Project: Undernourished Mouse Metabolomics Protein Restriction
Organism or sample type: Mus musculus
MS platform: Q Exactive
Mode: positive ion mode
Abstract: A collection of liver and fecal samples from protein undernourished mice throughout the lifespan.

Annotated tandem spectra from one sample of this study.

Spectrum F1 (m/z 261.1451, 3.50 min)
{56.0497, 3} = C3H6N+, {84.0444, 67} = C4H6NO+ loss of C7H15NO4, {86.0600, 3} = C4H8NO+ loss of C7H13NO4, {86.0964, 100} = C5H12N+ loss of C6H9NO5, {130.0498, 12} = C5H8NO3+ loss of C6H13NO2, {132.1019, 63} = C6H14NO2+ loss of C5H7NO3, {142.0498, 4} = C6H8NO3+ loss of C5H13NO2, {169.0863, 2} = C9H13O3+ loss of C2H8N2O2, {198.1125, 12} = C10H16NO3+ loss of CH5NO2, {244.1178, 12} = C11H18NO5+ loss of NH3, {261.1441, 26} = C11H21N2O5+ (precursor)
Which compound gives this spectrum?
gamma-Glutamylleucine, C11H20N2O5, [M+H]+, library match (level 2). SMILES CC(C)CC(N=C(O)CCC(N)C(=O)O)C(=O)O No standard was run, so an isomer is possible.

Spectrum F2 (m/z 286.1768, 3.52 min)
{70.0651, 64} = C4H8N+, {86.0963, 49} = C5H12N+, {116.0706, 100} = C5H10NO2+ loss of C8H14N2O2, {127.0865, 7} = C6H11N2O+ loss of C7H13NO3, {143.1178, 34} = C7H15N2O+ loss of C6H9NO3, {155.0813, 6} = C7H11N2O2+ loss of C6H13NO2, {171.1127, 8} = C8H15N2O2+ loss of C5H9NO2, {286.1769, 5} = C13H24N3O4+ (precursor)
Which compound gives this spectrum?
Likely formula C13H23N3O4 ([M+H]+, ion C13H24N3O4+). Likely class: Carboxylic acids and derivatives.
Chance of each structure for C13H23N3O4 [M+H]+: Ala-Val-Pro, CC(N)C(=O)NC(C(=O)N1CCCC1C(=O)O)C(C)C: 51%; Val-Ala-Pro, CC(NC(=O)C(N)C(C)C)C(=O)N1CCCC1C(=O)O: 4%; CC(C)CC(N)C(=O)NCC(=O)N1CCCC1C(=O)O: 4%; other: 41%

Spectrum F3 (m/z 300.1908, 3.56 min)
{70.0651, 100} = C4H8N+, {72.0808, 2}, {84.0806, 3}, {86.0964, 41} = C5H12N+, {89.0597, 19}, {116.0706, 60} = C5H10NO2+ loss of C9H16N2O2, {129.1024, 3}, {132.1018, 3}, {133.0858, 7}, {141.1021, 12} = C7H13N2O+ loss of C7H13NO3, {157.1337, 18} = C8H17N2O+ loss of C6H9NO3, {169.0970, 19} = C8H13N2O2+ loss of C6H13NO2, {185.1276, 9} = C9H17N2O2+ loss of C5H9NO2, {203.1386, 2}, {229.1543, 3}, {283.1747, 12}, {300.1906, 12} = C14H26N3O4+ (precursor)
What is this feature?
Likely formula C14H25N3O4 ([M+H]+, ion C14H26N3O4+).
Chance of each structure for C14H25N3O4 [M+H]+: Ala-Ile-Pro, CCC(C)C(NC(=O)C(C)N)C(=O)N1CCCC1C(=O)O: 21%; Ala-Leu-Pro, CC(C)CC(NC(=O)C(C)N)C(=O)N1CCCC1C(=O)O: 7%; other: 72%

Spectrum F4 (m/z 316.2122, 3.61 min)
{58.0653, 3}, {62.0602, 6} = C2H8NO+, {70.0652, 5} = C4H8N+, {72.0807, 3}, {81.0698, 14} = C6H9+, {84.0808, 11} = C5H10N+, {86.0964, 5} = C5H12N+, {95.0855, 2}, {102.0913, 100} = C5H12NO+, {115.0390, 5} = C5H7O3+, {116.0706, 6} = C5H10NO2+, {123.1168, 17} = C9H15+ loss of C7H15NO5, {128.1070, 4} = C7H14NO+ loss of C9H16O4, {173.1286, 3}, {316.2117, 54} = C16H30NO5+ (precursor)
Identity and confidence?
Likely formula C16H29NO5 ([M+H]+, ion C16H30NO5+).
Chance of each structure for C16H29NO5 [M+H]+: COC(=O)CCC(=O)OCCN1C(C)(C)CC(O)CC1(C)C: 10%; CC1(C)CC(OC(=O)CCCC(=O)O)CC(C)(C)N1CCO (in silico): 4%; COC(=O)CCC(=O)OC1CC(C)(C)N(CCO)C(C)(C)C1 (in silico): 4%; other: 82%

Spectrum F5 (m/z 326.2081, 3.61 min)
{70.0652, 100} = C4H8N+, {86.0964, 8} = C5H12N+, {116.0706, 20} = C5H10NO2+, {183.1492, 33} = C10H19N2O+ loss of C6H9NO3, {211.1441, 30} = C11H19N2O2+ loss of C5H9NO2, {229.1545, 4}, {326.2071, 6} = C16H28N3O4+ (precursor)
Identity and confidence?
Likely formula C16H27N3O4 ([M+H]+, ion C16H28N3O4+).
Chance of each structure for C16H27N3O4 [M+H]+: Pro-Ile-Pro, CCC(C)C(NC(=O)C1CCCN1)C(=O)N1CCCC1C(=O)O: 15%; Ile-Pro-Pro, CCC(C)C(N)C(=O)N1CCCC1C(=O)N1CCCC1C(=O)O: 8%; Pro-Leu-Pro, CC(C)CC(NC(=O)C1CCCN1)C(=O)N1CCCC1C(=O)O: 7%; other: 70%

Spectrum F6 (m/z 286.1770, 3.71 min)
{55.0545, 7} = C4H7+, {70.0652, 59} = C4H8N+, {71.0685, 2}, {72.0808, 46} = C4H10N+, {73.0840, 5}, {84.0807, 9} = C5H10N+, {86.0964, 68} = C5H12N+, {87.0997, 3}, {116.0706, 100} = C5H10NO2+ loss of C8H14N2O2, {129.1022, 5} = C6H13N2O+ loss of C7H11NO3, {130.0863, 3}, {143.1179, 28} = C7H15N2O+ loss of C6H9NO3, {147.1127, 5} = C6H15N2O2+ loss of C7H9NO2, {171.1127, 7} = C8H15N2O2+ loss of C5H9NO2, {185.1649, 6} = C10H21N2O+ loss of C3H3NO3, {244.1655, 9} = C11H22N3O3+ loss of C2H2O, {245.1678, 4}
What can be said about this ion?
Likely formula C13H23N3O4 ([M+H]+, ion C13H24N3O4+).
Chance of each structure for C13H23N3O4 [M+H]+: Ala-Val-Pro, CC(N)C(=O)NC(C(=O)N1CCCC1C(=O)O)C(C)C: 51%; Val-Ala-Pro, CC(NC(=O)C(N)C(C)C)C(=O)N1CCCC1C(=O)O: 4%; CC(C)CC(N)C(=O)NCC(=O)N1CCCC1C(=O)O: 4%; other: 41%

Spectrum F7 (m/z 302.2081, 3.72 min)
{55.0546, 4}, {70.0651, 4} = C4H8N+, {72.0807, 100} = C4H10N+, {86.0964, 56} = C5H12N+, {118.0861, 2}, {130.0652, 3}, {132.1019, 6} = C6H14NO2+ loss of C8H14N2O2, {143.1179, 59} = C7H15N2O+ loss of C7H13NO3, {157.1335, 25} = C8H17N2O+ loss of C6H11NO3, {171.1127, 33} = C8H15N2O2+ loss of C6H13NO2, {185.1284, 16} = C9H17N2O2+ loss of C5H11NO2, {231.1700, 3}
Best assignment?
Likely formula C14H27N3O4 ([M+H]+, ion C14H28N3O4+).
Chance of each structure for C14H27N3O4 [M+H]+: Ala-Val-Ile, CCC(C)C(NC(=O)C(NC(=O)C(C)N)C(C)C)C(=O)O: 18%; Ala-Val-Leu, CC(C)CC(NC(=O)C(NC(=O)C(C)N)C(C)C)C(=O)O: 12%; other: 70%

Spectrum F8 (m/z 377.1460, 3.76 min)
{53.0388, 2} = C4H5+, {57.0338, 10} = C3H5O+, {61.0285, 4} = C2H5O2+, {69.0335, 17} = C4H5O+, {70.0652, 6}, {71.0127, 2} = C3H3O2+, {71.0491, 4} = C4H7O+, {73.0283, 2} = C3H5O2+, {75.0442, 3} = C3H7O2+, {81.0335, 4} = C5H5O+, {86.0964, 3}, {99.0440, 5} = C5H7O2+, {117.0547, 2} = C5H9O3+, {120.0806, 2}, {145.0759, 2}, {172.0868, 30} = C10H10N3+, {198.0667, 5} = C11H8N3O+ loss of C6H13NO5, {200.0815, 5} = C11H10N3O+ loss of C6H11NO5, {216.0768, 16} = C11H10N3O2+ loss of C6H11NO4, {243.0874, 67} = C12H11N4O2+ from *n1c2nc(=O)[nH]c(=O)c-2nc2cc(C)c(C)cc21, {359.1345, 3} = C17H19N4O5+ loss of H2O, {377.1450, 100} = C17H21N4O6+ (precursor)
What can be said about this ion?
Level 2: Riboflavin | C17H20N4O6 | [M+H]+ | Cc1cc2nc3c(=O)[nH]c(=O)nc-3n(CC(O)C(O)C(O)CO)c2cc1C

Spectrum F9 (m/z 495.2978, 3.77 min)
{56.0497, 4} = C3H6N+, {58.0653, 5} = C3H8N+, {70.0652, 12} = C4H8N+, {72.0808, 4} = C4H10N+, {84.0807, 27} = C5H10N+, {86.0964, 4} = C5H12N+, {98.0965, 7} = C6H12N+, {100.0756, 19} = C5H10NO+, {110.0963, 3} = C7H12N+, {112.1121, 24} = C7H14N+, {113.0710, 6} = C5H9N2O+, {129.1388, 5} = C7H17N2+, {155.1179, 15} = C8H15N2O+, {213.0909, 6} = C14H13O2+, {225.0908, 20} = C15H13O2+, {253.0860, 7} = C16H13O3+, {271.0959, 5} = C16H15O4+, {421.2126, 7} = C25H29N2O4+ loss of C3H10N2, {452.2524, 3}, {466.2691, 8} = C27H36N3O4+ loss of CH3N, {478.2715, 4}, {495.2962, 100} = C28H39N4O4+ (precursor)
Best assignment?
Likely formula C28H38N4O4 ([M+H]+, ion C28H39N4O4+). Likely class: Macrolactams.
Chance of each structure for C28H38N4O4 [M+H]+: O=C1CC2NCCCNCCCCN(CCCN1)C(=O)CCc1ccc(O)c(c1)Oc1ccc2cc1 (in silico): 17%; O=C1CC2NCCCNCCCCN(CCCN1)C(=O)C(Cc1ccc(O)cc1)c1cc2ccc1O (in silico): 3%; other: 80%

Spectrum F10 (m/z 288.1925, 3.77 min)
{55.0545, 6} = C4H7+, {72.0808, 100} = C4H10N+, {86.0964, 38} = C5H12N+, {129.1022, 97} = C6H13N2O+ loss of C7H13NO3, {132.1019, 19} = C6H14NO2+ loss of C7H12N2O2, {143.1180, 13} = C7H15N2O+ loss of C6H11NO3, {157.0972, 39} = C7H13N2O2+ loss of C6H13NO2, {171.1127, 4}, {189.1237, 3}
Best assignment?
Likely formula C13H25N3O4 ([M+H]+, ion C13H26N3O4+). Likely class: Carboxylic acids and derivatives.
Chance of each structure for C13H25N3O4 [M+H]+: Gly-Val-Leu, CC(C)CC(NC(=O)C(NC(=O)CN)C(C)C)C(=O)O: 32%; Gly-Val-Ile, CCC(C)C(NC(=O)C(NC(=O)CN)C(C)C)C(=O)O: 7%; other: 61%

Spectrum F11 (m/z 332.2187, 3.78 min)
{55.0545, 10} = C4H7+, {56.0496, 10} = C3H6N+, {69.0697, 6} = C5H9+, {72.0807, 100} = C4H10N+, {74.0600, 50} = C3H8NO+, {81.0698, 5} = C6H9+, {84.0443, 7} = C4H6NO+, {86.0962, 25} = C5H12N+, {93.0698, 5} = C7H9+, {101.0710, 18} = C4H9N2O+, {110.0964, 6} = C7H12N+, {121.1009, 7} = C9H13+, {128.1068, 26} = C7H14NO+, {132.1018, 12} = C6H14NO2+, {139.1118, 5} = C9H15O+ loss of C6H15N3O4, {173.1283, 93} = C8H17N2O2+ loss of C7H13NO3, {187.1437, 6} = C9H19N2O2+ loss of C6H11NO3, {201.1231, 77} = C9H17N2O3+ loss of C6H13NO2, {203.1272, 14}, {233.1491, 20} = C10H21N2O4+ loss of C5H9NO, {259.1898, 16} = C14H27O4+ loss of CH3N3O, {314.2057, 5}
What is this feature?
Likely formula C15H29N3O5 ([M+H]+, ion C15H30N3O5+).
Chance of each structure for C15H29N3O5 [M+H]+: Thr-Val-Ile, CCC(C)C(NC(=O)C(NC(=O)C(N)C(C)O)C(C)C)C(=O)O: 21%; Thr-Val-Leu, CC(C)CC(NC(=O)C(NC(=O)C(N)C(C)O)C(C)C)C(=O)O: 17%; other: 62%

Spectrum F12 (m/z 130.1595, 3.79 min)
{57.0701, 7} = C4H9+ loss of C4H11N, {67.0543, 1}, {74.0236, 15}, {74.0963, 8} = C4H12N+ loss of C4H8, {77.9987, 1}, {84.0443, 7}, {84.0807, 7}, {85.0648, 2}, {86.0964, 2}, {87.0041, 6}, {88.1120, 52} = C5H14N+ loss of C3H6, {130.1590, 100} = C8H20N+ (precursor)
Annotation?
The ion is C8H20N+.

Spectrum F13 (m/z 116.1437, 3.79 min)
{70.0651, 10}, {72.0807, 2}, {74.0963, 46} = C4H12N+ loss of C3H6, {98.0965, 1}, {116.1433, 100} = C7H18N+ (precursor)
Identity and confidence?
Likely formula C7H17N ([M+H]+, ion C7H18N+).
Chance of each structure for C7H17N [M+H]+: N,N-diethylpropan-2-amine, CCN(CC)C(C)C: 10%; CCCN(CC)CC: 6%; other: 84%

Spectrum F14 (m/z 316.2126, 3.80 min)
{55.0545, 2}, {57.0700, 3}, {58.0654, 3}, {62.0602, 7} = C2H8NO+, {67.0541, 4} = C5H7+, {69.0698, 4} = C5H9+, {70.0651, 3}, {81.0698, 19} = C6H9+, {84.0805, 11} = C5H10N+, {86.0963, 5} = C5H12N+, {95.0853, 4}, {102.0913, 100} = C5H12NO+, {115.0387, 5} = C5H7O3+, {123.1166, 20} = C9H15+ loss of C7H15NO5, {139.1114, 4} = C9H15O+ loss of C7H15NO4, {179.0349, 2}, {198.1494, 2}, {203.1275, 4} = C10H19O4+ loss of C6H11NO, {204.1320, 3}, {240.8303, 2}, {260.1931, 2}, {316.2113, 50} = C16H30NO5+ (precursor)
Best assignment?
Likely formula C16H29NO5 ([M+H]+, ion C16H30NO5+).
Chance of each structure for C16H29NO5 [M+H]+: COC(=O)CCC(=O)OCCN1C(C)(C)CC(O)CC1(C)C: 10%; CC1(C)CC(OC(=O)CCCC(=O)O)CC(C)(C)N1CCO (in silico): 4%; COC(=O)CCC(=O)OC1CC(C)(C)N(CCO)C(C)(C)C1 (in silico): 4%; other: 82%

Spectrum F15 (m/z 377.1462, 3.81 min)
{57.0337, 11} = C3H5O+, {61.0286, 4} = C2H5O2+, {69.0334, 13} = C4H5O+, {70.0651, 13}, {71.0491, 4} = C4H7O+, {72.0807, 3}, {75.0437, 4} = C3H7O2+, {81.0332, 4} = C5H5O+, {86.0962, 4}, {99.0439, 4} = C5H7O2+, {104.0526, 4}, {110.0714, 3}, {116.0703, 3}, {120.0806, 5}, {129.1024, 3}, {172.0867, 28} = C10H10N3+, {198.0660, 7} = C11H8N3O+ loss of C6H13NO5, {200.0822, 6} = C11H10N3O+ loss of C6H11NO5, {216.0766, 14} = C11H10N3O2+ loss of C6H11NO4, {243.0872, 78} = C12H11N4O2+ from *n1c2nc(=O)[nH]c(=O)c-2nc2cc(C)c(C)cc21, {359.1332, 4}, {377.1450, 100} = C17H21N4O6+ (precursor)
Which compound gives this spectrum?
Putatively Riboflavin (C17H20N4O6, [M+H]+): Cc1cc2nc3c(=O)[nH]c(=O)nc-3n(CC(O)C(O)C(O)CO)c2cc1C

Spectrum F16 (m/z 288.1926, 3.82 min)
{55.0544, 5} = C4H7+, {72.0807, 100} = C4H10N+, {86.0963, 31} = C5H12N+, {129.1022, 96} = C6H13N2O+ loss of C7H13NO3, {132.1017, 14} = C6H14NO2+ loss of C7H12N2O2, {143.1182, 4} = C7H15N2O+ loss of C6H11NO3, {157.0971, 35} = C7H13N2O2+ loss of C6H13NO2
Best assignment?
Likely formula C13H25N3O4 ([M+H]+, ion C13H26N3O4+).
Chance of each structure for C13H25N3O4 [M+H]+: Gly-Val-Leu, CC(C)CC(NC(=O)C(NC(=O)CN)C(C)C)C(=O)O: 32%; Gly-Val-Ile, CCC(C)C(NC(=O)C(NC(=O)CN)C(C)C)C(=O)O: 7%; other: 61%

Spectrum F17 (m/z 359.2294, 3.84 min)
{69.0698, 5} = C5H9+, {70.0650, 19} = C4H8N+, {72.0807, 38} = C4H10N+, {74.1021, 3}, {84.0808, 6} = C5H10N+, {86.0963, 100} = C5H12N+, {116.0708, 20} = C5H10NO2+, {129.1025, 7} = C6H13N2O+, {132.0807, 10} = C9H10N+, {132.1022, 22} = C6H14NO2+, {143.1179, 12} = C7H15N2O+, {171.1129, 16} = C8H15N2O2+ loss of C8H16N2O3, {183.1133, 6} = C9H15N2O2+ loss of C7H16N2O3, {187.0876, 7}, {189.1235, 18} = C8H17N2O3+ loss of C8H14N2O2, {228.1345, 12} = C10H18N3O3+ loss of C6H13NO2, {234.8366, 4}, {240.0030, 5}, {244.1087, 7}, {246.1453, 13} = C10H20N3O4+ loss of C6H11NO, {246.9962, 4}, {359.2286, 6} = C16H31N4O5+ (precursor)
Annotation?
Likely formula C16H30N4O5 ([M+H]+, ion C16H31N4O5+).

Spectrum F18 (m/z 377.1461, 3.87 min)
{57.0338, 8} = C3H5O+, {61.0286, 4} = C2H5O2+, {69.0336, 14} = C4H5O+, {70.0652, 8}, {71.0127, 3} = C3H3O2+, {71.0490, 3} = C4H7O+, {72.0808, 3}, {73.0283, 3} = C3H5O2+, {75.0438, 3} = C3H7O2+, {81.0334, 3} = C5H5O+, {86.0961, 6}, {99.0439, 5} = C5H7O2+, {116.0703, 2}, {120.0807, 4}, {145.0756, 3}, {172.0869, 29} = C10H10N3+, {198.0664, 5} = C11H8N3O+ loss of C6H13NO5, {200.0824, 3} = C11H10N3O+ loss of C6H11NO5, {216.0765, 14} = C11H10N3O2+ loss of C6H11NO4, {243.0874, 65} = C12H11N4O2+ from *n1c2nc(=O)[nH]c(=O)c-2nc2cc(C)c(C)cc21, {359.1371, 2}, {377.1447, 100} = C17H21N4O6+ (precursor)
Identity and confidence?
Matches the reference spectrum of Riboflavin. Formula C17H20N4O6, ion [M+H]+, structure Cc1cc2nc3c(=O)[nH]c(=O)nc-3n(CC(O)C(O)C(O)CO)c2cc1C.

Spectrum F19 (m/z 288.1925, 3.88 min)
{55.0544, 5} = C4H7+, {72.0807, 97} = C4H10N+, {86.0964, 28} = C5H12N+, {129.1022, 100} = C6H13N2O+ loss of C7H13NO3, {132.1020, 17} = C6H14NO2+ loss of C7H12N2O2, {143.1181, 6} = C7H15N2O+ loss of C6H11NO3, {157.0970, 35} = C7H13N2O2+ loss of C6H13NO2, {189.1238, 2}
Identity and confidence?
Likely formula C13H25N3O4 ([M+H]+, ion C13H26N3O4+).
Chance of each structure for C13H25N3O4 [M+H]+: Gly-Val-Leu, CC(C)CC(NC(=O)C(NC(=O)CN)C(C)C)C(=O)O: 32%; Gly-Val-Ile, CCC(C)C(NC(=O)C(NC(=O)CN)C(C)C)C(=O)O: 7%; other: 61%

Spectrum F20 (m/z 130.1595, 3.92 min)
{57.0701, 7} = C4H9+ loss of C4H11N, {74.0236, 15}, {74.0963, 7} = C4H12N+ loss of C4H8, {84.0444, 5}, {84.0808, 9}, {85.0648, 2}, {86.0964, 2} = C5H12N+ loss of C3H8, {87.0040, 8}, {88.1120, 57} = C5H14N+ loss of C3H6, {102.0916, 2}, {130.1591, 100} = C8H20N+ (precursor)
Annotation?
The ion is C8H20N+.

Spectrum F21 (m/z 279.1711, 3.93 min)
{57.0700, 5} = C4H9+, {67.0543, 4}, {69.0699, 10} = C5H9+, {81.0698, 3}, {86.0964, 100} = C5H12N+ loss of C10H11NO3, {92.0493, 5} = C6H6N+ loss of C9H17NO3, {108.0444, 4}, {120.0807, 20} = C8H10N+ loss of C7H13NO3, {121.0284, 2}, {124.0869, 6}, {149.0233, 71} = C8H5O3+ loss of C7H18N2, {166.0862, 5} = C9H12NO2+ loss of C6H11NO, {173.0513, 4}, {201.0462, 19}, {204.0440, 7}, {219.0569, 27}, {279.1703, 5} = C15H23N2O3+ (precursor)
What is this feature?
Likely formula C15H22N2O3 ([M+H]+, ion C15H23N2O3+).
Chance of each structure for C15H22N2O3 [M+H]+: H-Leu-Phe-OH, CC(C)CC(N)C(=O)NC(Cc1ccccc1)C(=O)O: 16%; H-Ile-Phe, CCC(C)C(N)C(=O)NC(Cc1ccccc1)C(=O)O: 11%; other: 73%

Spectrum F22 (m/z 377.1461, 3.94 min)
{57.0337, 10} = C3H5O+, {69.0335, 15} = C4H5O+, {70.0652, 34}, {72.0807, 13}, {86.0965, 19}, {99.0441, 8} = C5H7O2+, {120.0807, 21}, {132.1015, 8}, {133.1064, 4}, {172.0871, 30} = C10H10N3+, {198.0656, 6} = C11H8N3O+ loss of C6H13NO5, {216.0763, 15} = C11H10N3O2+ loss of C6H11NO4, {243.0875, 77} = C12H11N4O2+ loss of C5H10O4, {359.1392, 5}, {377.1451, 100} = C17H21N4O6+ (precursor)
Which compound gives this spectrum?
Tentative: Riboflavin (C17H20N4O6, [M+H]+), Cc1cc2nc3c(=O)[nH]c(=O)nc-3n(CC(O)C(O)C(O)CO)c2cc1C, or a close isomer.

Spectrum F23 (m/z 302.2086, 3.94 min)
{58.0499, 2}, {69.0699, 9} = C5H9+, {72.0808, 35} = C4H10N+, {73.9336, 2}, {75.0553, 15} = C2H7N2O+, {81.0700, 9} = C6H9+, {86.0964, 90} = C5H12N+, {99.0806, 9} = C6H11O+, {104.9428, 3}, {132.1018, 19} = C6H14NO2+ loss of C8H14N2O2, {143.1179, 100} = C7H15N2O+ loss of C7H13NO3, {157.1328, 8} = C8H17N2O+ loss of C6H11NO3, {171.1127, 43} = C8H15N2O2+ loss of C6H13NO2, {203.1396, 4}, {280.3340, 3}
Which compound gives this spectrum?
Likely formula C14H27N3O4 ([M+H]+, ion C14H28N3O4+).
Chance of each structure for C14H27N3O4 [M+H]+: Gly-Ile-Ile, CCC(C)C(NC(=O)C(NC(=O)CN)C(C)CC)C(=O)O: 17%; Gly-Leu-Ile, CCC(C)C(NC(=O)C(CC(C)C)NC(=O)CN)C(=O)O: 5%; Gly-Ile-Leu, CCC(C)C(NC(=O)CN)C(=O)NC(CC(C)C)C(=O)O: 4%; other: 74%

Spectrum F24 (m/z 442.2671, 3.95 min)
{55.0544, 5} = C4H7+, {69.0699, 6} = C5H9+, {70.0651, 22} = C4H8N+, {72.0807, 100} = C4H10N+, {84.0807, 4}, {86.0963, 72} = C5H12N+, {87.0551, 5} = C3H7N2O+, {115.0500, 4} = C4H7N2O2+, {116.0634, 3}, {116.0705, 14} = C5H10NO2+, {129.1017, 2}, {186.1234, 6} = C8H16N3O2+, {206.1182, 2}, {214.1184, 45} = C9H16N3O3+, {229.1545, 13} = C11H21N2O3+, {299.2071, 21} = C14H27N4O3+ loss of C6H9NO3, {327.2013, 18} = C15H27N4O4+ loss of C5H9NO2, {442.2672, 3} = C20H36N5O6+ (precursor)
Best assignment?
Likely formula C20H35N5O6 ([M+H]+, ion C20H36N5O6+).

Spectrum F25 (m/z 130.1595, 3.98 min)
{57.0701, 6} = C4H9+ loss of C4H11N, {67.0543, 2}, {74.0236, 15}, {74.0964, 8} = C4H12N+ loss of C4H8, {77.9987, 2}, {84.0443, 5}, {84.0807, 10}, {85.0647, 2}, {86.0962, 3} = C5H12N+ loss of C3H8, {87.0040, 6}, {88.1120, 54} = C5H14N+ loss of C3H6, {113.9634, 1}, {130.1590, 100} = C8H20N+ (precursor)
Best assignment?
The ion is C8H20N+.
